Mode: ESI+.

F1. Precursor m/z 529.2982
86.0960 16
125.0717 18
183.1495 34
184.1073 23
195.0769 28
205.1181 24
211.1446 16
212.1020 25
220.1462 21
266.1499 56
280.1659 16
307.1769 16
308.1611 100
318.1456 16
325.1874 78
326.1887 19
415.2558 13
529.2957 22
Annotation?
Ion C23H41N6O8+, likely [M+H]+ of C23H40N6O8; structure open. Class: Carboxylic acids and derivatives. Retention time: 175 s.

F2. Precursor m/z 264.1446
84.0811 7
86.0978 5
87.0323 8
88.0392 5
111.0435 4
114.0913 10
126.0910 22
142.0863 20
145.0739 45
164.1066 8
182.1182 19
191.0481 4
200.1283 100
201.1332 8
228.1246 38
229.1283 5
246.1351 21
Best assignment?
Ion C11H22NO6+, likely [M+H]+ of C11H21NO6; structure open. Retention time: 21 s.
Structure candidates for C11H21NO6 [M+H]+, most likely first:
  CC(C)C(NCC1(O)OC(C)C(O)C1O)C(=O)O (in silico) 0.08
  CC(C)C(NCC(=O)C(O)C(O)C(C)O)C(=O)O (in silico) 0.07
  none of these 0.85

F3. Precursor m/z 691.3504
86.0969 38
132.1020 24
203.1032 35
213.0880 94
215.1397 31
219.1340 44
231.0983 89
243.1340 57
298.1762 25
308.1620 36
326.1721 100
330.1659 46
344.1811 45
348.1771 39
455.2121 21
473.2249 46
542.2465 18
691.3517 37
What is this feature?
Ion C29H51N6O13+, likely [M+H]+ of C29H50N6O13; structure open. Retention time: 186 s.

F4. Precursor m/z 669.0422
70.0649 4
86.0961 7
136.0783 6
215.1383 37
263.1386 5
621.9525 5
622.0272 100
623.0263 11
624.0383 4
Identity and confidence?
Formula only (level 4): C20H19FN8O13S, [M+K]+. Retention time: 243 s.

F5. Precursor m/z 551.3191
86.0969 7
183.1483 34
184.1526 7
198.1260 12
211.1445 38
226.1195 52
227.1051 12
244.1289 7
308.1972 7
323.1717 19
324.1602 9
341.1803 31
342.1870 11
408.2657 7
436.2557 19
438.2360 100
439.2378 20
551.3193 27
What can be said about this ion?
Ion C26H43N6O7+, likely [M+H]+ of C26H42N6O7; structure open. Class: Polypeptides. Retention time: 152 s.
Structure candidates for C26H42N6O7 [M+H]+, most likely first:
  CCC(C)C(N)C(=O)N1CCCC1C(=O)N1CCCC1C(=O)NC(CCC(N)=O)C(=O)N1CCCC1C(=O)O (in silico) 0.08
  CC(C)CC(N)C(=O)N1CCCC1C(=O)N1CCCC1C(=O)NC(CCC(N)=O)C(=O)N1CCCC1C(=O)O (in silico) 0.04
  none of these 0.88

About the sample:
Sample origin: Homo sapiens
Instrument: maXis
Study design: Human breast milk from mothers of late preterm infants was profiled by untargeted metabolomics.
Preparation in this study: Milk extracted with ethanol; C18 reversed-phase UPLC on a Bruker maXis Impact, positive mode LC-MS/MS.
Extract: ethanol
Material: breast milk
Clinical group: healthy
Method: C18 RP-UPLC, positive mode, Bruker maXis Impact
Tags: SEED, untargeted metabolomics, human breast milk
